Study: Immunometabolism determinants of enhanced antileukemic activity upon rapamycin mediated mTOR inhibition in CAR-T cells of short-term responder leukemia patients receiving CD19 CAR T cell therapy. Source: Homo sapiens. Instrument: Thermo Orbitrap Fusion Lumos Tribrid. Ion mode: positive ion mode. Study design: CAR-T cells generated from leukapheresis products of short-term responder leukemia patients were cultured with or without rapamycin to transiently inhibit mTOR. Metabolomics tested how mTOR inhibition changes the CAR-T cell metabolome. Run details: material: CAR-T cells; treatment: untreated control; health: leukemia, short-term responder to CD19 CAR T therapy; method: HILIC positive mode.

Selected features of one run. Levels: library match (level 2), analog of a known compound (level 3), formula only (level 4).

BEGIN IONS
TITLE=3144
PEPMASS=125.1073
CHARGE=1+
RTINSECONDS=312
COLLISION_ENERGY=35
41.0384 35 C3H5+
42.0337 71 C2H4N+
43.0177 20
57.0697 184 C4H9+
69.0445 364 C3H5N2+
84.0441 23
95.0601 66 C5H7N2+
109.0757 169 C6H9N2+
110.0835 237
125.1070 999 C7H13N2+ precursor
END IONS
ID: Ion formula C7H13N2+; adduct and structure open. Likely class: Azoles. Confidence 1.00.

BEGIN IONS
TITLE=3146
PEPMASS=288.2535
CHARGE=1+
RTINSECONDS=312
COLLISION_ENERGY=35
57.0697 73 C4H9+
70.0649 187 C4H8N+
88.0754 740 C4H10NO+
106.0860 999 C4H12NO2+
227.2002 116 C14H27O2+
288.2530 58 C16H34NO3+ precursor
END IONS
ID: Putatively Lauryl diethanolamide (C16H33NO3, [M+H]+): CCCCCCCCCCCC(=O)N(CCO)CCO Chain isomers are possible. Belongs to Lipids and lipid-like molecules / Fatty Acyls.

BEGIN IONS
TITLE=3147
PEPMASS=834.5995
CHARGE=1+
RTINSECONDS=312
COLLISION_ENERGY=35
86.0962 125 C5H12N+
124.9996 88 C2H6O4P+
184.0732 999 C5H15NO4P+
834.5983 62 C48H85NO8P+ precursor
END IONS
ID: Lipid PC 40:6 (C48H84NO8P, [M+H]+); chains and positions are not fixed. Confidence 0.98.

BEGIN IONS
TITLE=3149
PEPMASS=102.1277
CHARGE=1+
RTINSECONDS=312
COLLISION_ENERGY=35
43.0177 17
44.0493 31 C2H6N+
46.0650 68 C2H8N+
58.0649 318 C3H8N+
61.0282 22
72.0806 55 C4H10N+
74.0962 220 C4H12N+
102.1275 999 C6H16N+ precursor
END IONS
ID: Ion formula C6H16N+; adduct and structure open. Likely class: Organonitrogen compounds. Confidence 1.00.

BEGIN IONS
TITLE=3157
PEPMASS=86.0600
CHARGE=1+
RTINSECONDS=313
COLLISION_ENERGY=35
41.0385 193 C3H5+
58.0649 349 C3H8N+
68.0493 999 C4H6N+
86.0598 606 C4H8NO+ precursor
END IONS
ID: Ion formula C4H8NO+; adduct and structure open. Confidence 1.00.

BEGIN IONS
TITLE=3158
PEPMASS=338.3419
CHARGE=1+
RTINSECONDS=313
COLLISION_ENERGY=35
55.0540 762 C4H7+
57.0697 729 C4H9+
69.0696 999 C5H9+
71.0853 401 C5H11+
81.0696 489 C6H9+
83.0853 848 C6H11+
86.0598 183 C4H8NO+
93.0695 299 C7H9+
95.0852 526 C7H11+
97.0645 331 C6H9O+
97.1009 672 C7H13+
100.0754 236 C5H10NO+
107.0853 201 C8H11+
109.1009 301 C8H13+
111.0801 181 C7H11O+
111.1165 265 C8H15+
114.0910 314 C6H12NO+
121.1009 217 C9H13+
123.1165 206 C9H15+
135.1164 436 C10H15+
149.1321 271 C11H17+
338.3412 689 C22H44NO+ precursor
END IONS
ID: Likely formula C22H43NO ([M+H]+, ion C22H44NO+). Likely class: Fatty Acyls. Confidence 0.96.

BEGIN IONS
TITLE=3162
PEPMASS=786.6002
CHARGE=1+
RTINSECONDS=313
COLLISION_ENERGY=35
86.0963 114 C5H12N+
124.9997 77 C2H6O4P+
184.0732 999 C5H15NO4P+
786.5992 60 C44H85NO8P+ precursor
END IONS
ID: Fragments are those of a phosphatidylcholine. Mass fits PC 36:2, C44H84NO8P, as [M+H]+. Sum composition; the individual chains are not resolved.

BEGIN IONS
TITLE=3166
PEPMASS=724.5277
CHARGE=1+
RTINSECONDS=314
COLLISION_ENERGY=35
69.0697 48 C5H9+
79.0540 121 C6H7+
81.0697 127 C6H9+
91.0540 136 C7H7+
93.0696 103 C7H9+
95.0853 135 C7H11+
97.0645 53 C6H9O+
105.0696 99 C8H9+
107.0853 78 C8H11+
119.0853 114 C9H11+
121.1010 67 C9H13+
129.0543 62 C6H9O3+
131.0853 47 C10H11+
133.1009 76 C10H13+
203.1792 72 C15H23+
266.2840 134 C18H36N+
269.2260 47 C20H29+
279.2679 48 C19H35O+
361.2735 999 C23H37O3+
362.2768 61
364.2609 426 C18H39NO4P+
583.5080 58 C39H67O3+
END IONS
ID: Likely formula C41H74NO7P ([M+H]+, ion C41H75NO7P+). Likely class: Glycerophospholipids. Confidence 0.99.

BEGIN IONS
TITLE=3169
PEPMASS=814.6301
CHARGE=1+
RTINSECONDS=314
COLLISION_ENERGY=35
86.0963 117 C5H12N+
124.9996 79 C2H6O4P+
184.0732 999 C5H15NO4P+
185.0764 45
814.6294 64 C46H89NO8P+ precursor
END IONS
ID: Lipid: PC 38:2 (C46H88NO8P, [M+H]+).

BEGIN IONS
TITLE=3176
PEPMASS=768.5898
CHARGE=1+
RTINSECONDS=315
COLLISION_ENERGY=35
86.0962 124 C5H12N+
124.9996 73 C2H6O4P+
184.0732 999 C5H15NO4P+
185.0766 93
END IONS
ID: ether phosphatidylcholine; PC O-36:4; C44H82NO7P; [M+H]+. Only the total of carbons and double bonds is known.

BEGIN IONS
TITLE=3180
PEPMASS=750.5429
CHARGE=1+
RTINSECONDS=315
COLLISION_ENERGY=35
79.0540 160 C6H7+
81.0696 212 C6H9+
91.0539 247 C7H7+
93.0696 229 C7H9+
95.0852 199 C7H11+
105.0696 155 C8H9+
107.0852 107 C8H11+
109.1009 77 C8H13+
119.0852 175 C9H11+
121.1008 103 C9H13+
131.0852 97 C10H11+
133.1008 115 C10H13+
184.0730 72 C5H15NO4P+
203.1790 89 C15H23+
266.2837 67 C18H36N+
292.2999 94 C20H38N+
361.2733 999 C23H37O3+
362.2767 77
364.2607 205 C18H39NO4P+
387.2886 554 C25H39O3+
390.2762 467 C20H41NO4P+
609.5230 133 C41H69O3+
END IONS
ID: Ion formula C43H77NO7P+; adduct and structure open. Likely class: Glycerophospholipids. Confidence 1.00.

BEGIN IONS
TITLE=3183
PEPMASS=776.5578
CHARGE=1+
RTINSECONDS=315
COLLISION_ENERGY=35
79.0541 168 C6H7+
81.0698 151 C6H9+
86.0963 68 C5H12N+
91.0541 201 C7H7+
93.0697 187 C7H9+
95.0854 141 C7H11+
105.0697 117 C8H9+
107.0854 93 C8H11+
114.0660 75
119.0854 106 C9H11+
121.1010 70 C9H13+
124.9998 61 C2H6O4P+
131.0854 83 C10H11+
184.0733 572 C5H15NO4P+
185.0767 90
294.3156 119 C20H40N+
385.2734 999 C25H37O3+
386.2767 108
387.2886 361 C25H39O3+
390.2763 147 C20H41NO4P+
392.2919 400 C20H43NO4P+
635.5378 89 C43H71O3+
END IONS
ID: Ion formula C45H79NO7P+; adduct and structure open. Likely class: Glycerophospholipids. Confidence 1.00.

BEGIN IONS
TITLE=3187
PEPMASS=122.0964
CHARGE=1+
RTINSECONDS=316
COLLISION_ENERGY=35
41.0384 23 C3H5+
42.0337 10 C2H4N+
53.0384 43 C4H5+
55.0541 8 C4H7+
65.0384 8 C5H5+
77.0383 13 C6H5+
79.0540 164 C6H7+
81.0445 7
81.0696 38 C6H9+
95.0489 19
106.0648 32 C7H8N+
107.0727 46 C7H9N+•
122.0961 999 C8H12N+ precursor
END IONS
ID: Likely formula C8H11N ([M+H]+, ion C8H12N+). Likely class: Pyridines and derivatives. Confidence 0.97.
Structure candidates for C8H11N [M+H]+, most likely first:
- 2,4,6-Trimethylpyridine, Cc1cc(C)nc(C)c1, p=0.47
- 2,3,6-trimethylpyridine, Cc1ccc(C)c(C)n1, p=0.15
- other, p=0.38

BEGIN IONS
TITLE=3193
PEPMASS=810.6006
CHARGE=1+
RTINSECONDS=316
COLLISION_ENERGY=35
86.0962 117 C5H12N+
124.9996 72 C2H6O4P+
184.0731 999 C5H15NO4P+
810.5976 56 C46H85NO8P+ precursor
END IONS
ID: phosphatidylcholine; PC 38:4; C46H84NO8P; [M+H]+.

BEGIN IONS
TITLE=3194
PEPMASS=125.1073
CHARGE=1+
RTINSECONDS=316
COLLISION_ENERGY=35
41.0385 33 C3H5+
42.0337 86 C2H4N+
43.0177 20
57.0697 190 C4H9+
69.0445 389 C3H5N2+
83.0602 19 C4H7N2+
84.0441 35
95.0601 66 C5H7N2+
109.0757 201 C6H9N2+
110.0835 249
125.1070 999 C7H13N2+ precursor
END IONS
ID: Ion formula C7H13N2+; adduct and structure open. Likely class: Azoles. Confidence 1.00.

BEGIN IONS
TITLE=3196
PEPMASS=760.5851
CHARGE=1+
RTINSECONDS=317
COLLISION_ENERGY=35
86.0963 111 C5H12N+
124.9997 71 C2H6O4P+
184.0732 999 C5H15NO4P+
760.5830 61 C42H83NO8P+ precursor
END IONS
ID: Likely formula C42H82NO8P ([M+H]+, ion C42H83NO8P+). Likely class: Glycerophospholipids. Confidence 0.94.

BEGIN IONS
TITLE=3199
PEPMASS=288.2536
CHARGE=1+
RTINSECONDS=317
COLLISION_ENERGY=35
57.0697 83 C4H9+
70.0649 183 C4H8N+
88.0754 787 C4H10NO+
106.0860 999 C4H12NO2+
227.2003 106 C14H27O2+
288.2531 58 C16H34NO3+ precursor
END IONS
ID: Neutral formula C16H33NO3 ([M+H]+); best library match Lauryl diethanolamide, SMILES CCCCCCCCCCCC(=O)N(CCO)CCO. Chain isomers are possible. Belongs to Lipids and lipid-like molecules / Fatty Acyls.

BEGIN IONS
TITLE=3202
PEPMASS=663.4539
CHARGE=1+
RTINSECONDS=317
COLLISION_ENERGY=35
327.0775 498 C18H16O4P+
383.1399 637 C22H24O4P+
384.1432 40
439.2026 712 C26H32O4P+
440.2058 47
495.2650 999 C30H40O4P+
496.2680 69
551.3276 330 C34H48O4P+
607.3903 360 C38H56O4P+
608.3939 40
663.4527 225 C42H64O4P+ precursor
END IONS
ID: [M+H]+ of C42H63O4P. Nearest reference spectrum Tris(2,4-di-tert-butylphenyl)phosphate, CC(C)(C)c1ccc(OP(=O)(Oc2ccc(C(C)(C)C)cc2C(C)(C)C)Oc2ccc(C(C)(C)C)cc2C(C)(C)C)c(C(C)(C)C)c1; the fit is partial, so an isomer is as likely. Belongs to Organic acids and derivatives / Organic phosphoric acids and derivatives.

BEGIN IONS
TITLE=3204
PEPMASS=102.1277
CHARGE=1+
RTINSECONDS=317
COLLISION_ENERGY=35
43.0177 17
44.0493 36 C2H6N+
46.0650 80 C2H8N+
58.0649 340 C3H8N+
61.0282 20
72.0805 61 C4H10N+
74.0962 242 C4H12N+
102.1274 999 C6H16N+ precursor
END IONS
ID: Ion formula C6H16N+; adduct and structure open. Likely class: Organonitrogen compounds. Confidence 1.00.

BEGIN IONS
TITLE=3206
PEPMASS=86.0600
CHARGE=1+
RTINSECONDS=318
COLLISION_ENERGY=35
41.0384 200 C3H5+
58.0649 353 C3H8N+
68.0492 999 C4H6N+
86.0598 624 C4H8NO+ precursor
END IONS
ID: Likely formula C4H7NO ([M+H]+, ion C4H8NO+). Confidence 0.91.

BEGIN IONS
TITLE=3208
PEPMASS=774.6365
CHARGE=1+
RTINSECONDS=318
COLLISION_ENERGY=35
86.0962 110 C5H12N+
124.9995 70 C2H6O4P+
184.0731 999 C5H15NO4P+
385.2734 87 C25H37O3+
774.6302 41 C44H89NO7P+ precursor
END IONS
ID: Likely formula C44H88NO7P ([M+H]+, ion C44H89NO7P+). Likely class: Glycerophospholipids. Confidence 0.97.

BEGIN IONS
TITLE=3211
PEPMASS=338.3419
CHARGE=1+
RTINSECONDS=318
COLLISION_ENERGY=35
55.0540 606 C4H7+
57.0697 772 C4H9+
67.0540 245 C5H7+
69.0696 999 C5H9+
71.0853 356 C5H11+
81.0696 395 C6H9+
83.0853 697 C6H11+
85.1008 197 C6H13+
93.0696 245 C7H9+
95.0853 407 C7H11+
97.0646 191 C6H9O+
97.1009 532 C7H13+
100.0754 204 C5H10NO+
107.0850 183 C8H11+
109.1010 308 C8H13+
111.1167 251 C8H15+
114.0910 229 C6H12NO+
121.1009 200 C9H13+
135.1166 237 C10H15+
139.1114 170 C9H15O+
149.1321 168 C11H17+
338.3410 473 C22H44NO+ precursor
END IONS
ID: Lipid FA 22:1 amide (C22H43NO, [M+H]+), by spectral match. Belongs to fatty acid amide.

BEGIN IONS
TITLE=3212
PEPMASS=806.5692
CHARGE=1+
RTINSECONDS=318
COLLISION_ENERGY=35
86.0963 124 C5H12N+
124.9996 84 C2H6O4P+
184.0732 999 C5H15NO4P+
806.5678 61 C46H81NO8P+ precursor
END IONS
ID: Lipid PC 38:6 (C46H80NO8P, [M+H]+); chains and positions are not fixed. Confidence 0.98.

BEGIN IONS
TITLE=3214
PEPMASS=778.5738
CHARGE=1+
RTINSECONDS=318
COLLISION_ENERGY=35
79.0541 115 C6H7+
81.0697 158 C6H9+
86.0963 125 C5H12N+
91.0540 132 C7H7+
93.0697 146 C7H9+
95.0853 157 C7H11+
105.0697 88 C8H9+
107.0853 73 C8H11+
109.1010 61 C8H13+
119.0853 65 C9H11+
124.9996 73 C2H6O4P+
131.0853 58 C10H11+
184.0732 999 C5H15NO4P+
294.3154 77 C20H40N+
387.2888 460 C25H39O3+
388.2924 472
389.3042 342 C25H41O3+
390.2766 70 C20H41NO4P+
390.3080 154
392.2920 238 C20H43NO4P+
393.2953 132
638.5577 130
END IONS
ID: Ion formula C45H81NO7P+; adduct and structure open. Likely class: Glycerophospholipids. Confidence 0.97.

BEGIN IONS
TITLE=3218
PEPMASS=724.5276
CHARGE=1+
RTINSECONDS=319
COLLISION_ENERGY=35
69.0698 48 C5H9+
79.0541 111 C6H7+
81.0697 131 C6H9+
91.0541 152 C7H7+
93.0697 132 C7H9+
95.0854 140 C7H11+
105.0697 100 C8H9+
107.0854 72 C8H11+
109.1010 47 C8H13+
117.0697 46 C9H9+
119.0854 102 C9H11+
121.1010 66 C9H13+
129.0544 60 C6H9O3+
131.0854 52 C10H11+
133.1010 69 C10H13+
203.1792 80 C15H23+
266.2840 133 C18H36N+
269.2260 46 C20H29+
361.2732 999 C23H37O3+
362.2766 70
364.2605 435 C18H39NO4P+
583.5071 61 C39H67O3+
END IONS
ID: Likely formula C41H74NO7P ([M+H]+, ion C41H75NO7P+). Likely class: Glycerophospholipids. Confidence 0.99.
